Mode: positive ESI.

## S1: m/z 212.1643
strong (>30%): 212.1641 [precursor]
medium (5-30%): 72.0446 [C3H6NO+] 81.0702 [C6H9+] 123.1163 [C9H15+] 194.1534 [C12H20NO+]
weak (<5%): 61.0113 73.9569
Annotation: Composition C12H22NO2+; not identified further. Eluted at 1.1 min.

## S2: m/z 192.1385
strong (>30%): 119.0493 [C8H7O+] 192.1386 [precursor]
medium (5-30%): 61.0113 62.0193 100.0758 [C5H10NO+] 150.9512
weak (<5%): 72.0449 [C3H6NO+] 75.0746 77.8827 91.0548 101.8751 109.0648 168.9621
Annotation: Composition C12H18NO+; not identified further. Eluted at 2.8 min.

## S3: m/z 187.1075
strong (>30%): 98.0599 [C5H8NO+] 126.0545 [C6H8NO2+] 127.0861 [C6H11N2O+] 169.0966 [C8H13N2O2+] 187.1071 [precursor]
medium (5-30%): 70.0655 [C4H8N+] 72.0447 [C3H6NO+] 88.0758 [C4H10NO+] 98.0236 [C4H4NO2+] 159.1123 [C7H15N2O2+]
weak (<5%): 96.0443 99.0915 141.1017 143.0811
Annotation: Composition C8H15N2O3+; not identified further. Eluted at 0.3 min.

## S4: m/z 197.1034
strong (>30%): 110.0713 [C5H8N3+] 151.0979 [C7H11N4+]
medium (5-30%): 59.0610 [C2H7N2+] 69.0452 [C3H5N2+] 97.0761 [C5H9N2+] 111.0916 [C6H11N2+] 112.0871 [C5H10N3+] 114.1024 [C5H12N3+] 124.0870 [C6H10N3+] 137.0824 [C6H9N4+] 138.1022 [C7H12N3+] 155.0933 [C6H11N4O+] 179.0925 [C8H11N4O+] 180.1493
Annotation: Composition C8H13N4O2+; not identified further. Eluted at 7.7 min.

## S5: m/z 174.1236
strong (>30%): 74.0605 [C3H8NO+] 86.0603 [C4H8NO+] 174.1235 [precursor]
medium (5-30%): 157.0970 [C7H13N2O2+]
weak (<5%): 56.0501 [C3H6N+] 58.0658 60.0450 72.0449 101.0710 103.0866 113.0707 145.0967 148.9766
Annotation: C7H16N3O2+; most likely C7H15N3O2 as [M+H]+. No structure assigned. Eluted at 0.3 min.

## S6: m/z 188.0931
strong (>30%): 106.0523 [C6H6N2+•] 147.0661 [C7H7N4+] 147.0788 [C8H9N3+•] 161.0817 [C8H9N4+] 165.0081 188.0921 [precursor]
medium (5-30%): 65.0266 [C4H3N+•] 106.0400 [C5H4N3+] 107.0604 [C6H7N2+] 120.0555 [C6H6N3+] 121.9664 148.0739 [C7H8N4+•] 148.0860 [C8H10N3+] 165.0763
Annotation: Composition C9H10N5+; not identified further. Eluted at 7.9 min.

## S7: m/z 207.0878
strong (>30%): 95.0605 [C5H7N2+] 137.0822 [C6H9N4+] 179.0924 [C8H11N4O+]
medium (5-30%): 64.0625 73.0651 83.0608 [C4H7N2+] 97.0760 [C5H9N2+] 111.0916 [C6H11N2+] 115.9637 121.0758 [C7H9N2+] 148.0865 [C8H10N3+] 156.9213 161.0820 [C8H9N4+] 165.0770 [C7H9N4O+]
Annotation: Composition C9H11N4O2+; not identified further. Eluted at 8.2 min.

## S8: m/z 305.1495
strong (>30%): 161.0832 [C10H11NO+•] 287.1387 [C16H19N2O3+]
medium (5-30%): 91.0546 [C7H7+] 227.0593 245.0696 [C13H11NO4+•] 263.0803
weak (<5%): 77.0846 89.0688
Annotation: Best ion formula, uncertain: C16H21N2O4+. Eluted at 1.8 min.

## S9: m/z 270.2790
strong (>30%): 158.1538 [C9H20NO+] 270.2786 [precursor]
medium (5-30%): 57.0706 [C4H9+] 71.0861 [C5H11+] 249.1516
weak (<5%): 60.0499 81.9695 130.0103 178.9174
Annotation: C17H36NO+; most likely C17H35NO as [M+H]+. No structure assigned. Eluted at 5.8 min.
Possible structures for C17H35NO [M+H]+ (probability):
- N,N-bis(2-ethylhexyl)formamide, CCCCC(CC)CN(C=O)CC(CC)CCCC: 28%
- N,N-dioctylformamide, CCCCCCCCN(C=O)CCCCCCCC: 6%
- N-octylnonanamide, CCCCCCCCNC(=O)CCCCCCCC: 4%
- none of these: 62%

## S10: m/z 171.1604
strong (>30%): 113.1071 [C6H13N2+] 154.1337 [C8H16N3+]
medium (5-30%): 59.0610 [C2H7N2+] 70.0655 [C4H8N+] 72.0448 72.0812 [C4H10N+] 83.0856 [C6H11+] 85.0763 [C4H9N2+] 89.0712 94.0322 99.0916 [C5H11N2+] 110.0712 111.0917 [C6H11N2+] 171.1615 [precursor]
Annotation: C8H19N4+; most likely C8H18N4 as [M+H]+. No structure assigned. Eluted at 7.0 min.

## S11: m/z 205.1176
strong (>30%): 72.0447 [C3H6NO+] 88.0758 [C4H10NO+] 118.0494 [C4H8NO3+] 132.0651 [C5H10NO3+] 159.1123 [C7H15N2O2+] 205.1176 [precursor]
medium (5-30%): 70.0655 [C4H8N+] 114.0546 [C5H8NO2+] 126.0546 [C6H8NO2+] 145.0967 [C6H13N2O2+]
weak (<5%): 62.0606 74.0603 144.0653 187.1068
Annotation: C8H17N2O4+; most likely C8H16N2O4 as [M+H]+. No structure assigned. Likely class: Carboxylic acids and derivatives. Eluted at 0.3 min.
Possible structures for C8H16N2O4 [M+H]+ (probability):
- CCNC(=O)CC(NCCO)C(=O)O (in silico): 9%
- CN(C)C(=O)CC(NCCO)C(=O)O (in silico): 3%
- none of these: 88%

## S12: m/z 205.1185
strong (>30%): 72.0450 [C3H6NO+] 88.0761 [C4H10NO+] 118.0498 [C4H8NO3+] 159.1128 [C7H15N2O2+] 205.1183 [precursor]
medium (5-30%): 70.0657 [C4H8N+] 84.9601
weak (<5%): 60.0450 65.9024 92.0109 100.0394 114.0548 181.9879 187.1078
Annotation: C8H17N2O4+; most likely C8H16N2O4 as [M+H]+. No structure assigned. Eluted at 2.9 min.
Possible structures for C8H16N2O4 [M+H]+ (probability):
- CCNC(=O)CC(NCCO)C(=O)O (in silico): 9%
- CN(C)C(=O)CC(NCCO)C(=O)O (in silico): 3%
- none of these: 88%

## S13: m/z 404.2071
strong (>30%): 105.0699 [C8H9+] 121.0647 [C8H9O+]
medium (5-30%): 69.0341 [C4H5O+] 93.0700 [C7H9+] 129.0545 [C6H9O3+] 147.0653 [C6H11O4+] 387.1798 [C22H27O6+]
weak (<5%): 57.0342 83.0496 [C5H7O+] 85.0289 92.0086 111.0439 119.0489 267.1220 [C14H19O5+]
Annotation: C22H30NO6+; most likely C22H26O6 as [M+NH4]+. No structure assigned. Eluted at 3.4 min.
Possible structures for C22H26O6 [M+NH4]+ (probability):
- Cc1ccc(C2OC3COC(c4ccc(C)cc4)OC3C(C(O)CO)O2)cc1: 47%
- Cc1ccc(C2OCC(C(O)C(O)C3COC(c4ccc(C)cc4)O3)O2)cc1: 9%
- Cc1ccccc1C1OC2COC(c3ccccc3C)OC2C(C(O)CO)O1: 4%
- Cc1ccc(C2OCC(C3OC(c4ccc(C)cc4)OC3C(O)CO)O2)cc1: 3%
- none of these: 37%

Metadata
Mass spectrometer: LTQ Orbitrap
Preparation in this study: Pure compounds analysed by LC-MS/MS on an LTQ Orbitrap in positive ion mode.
Study design: A set of pure natural compounds isolated from various plant species by a company, run as standards for MS/MS spectral library building. No experimental comparison is designed.
Sample: material: pure plant-isolated natural compound; run type: standard; method: LTQ Orbitrap, positive mode
Title: MSMS-Chooser-[PF078-Stds-01]
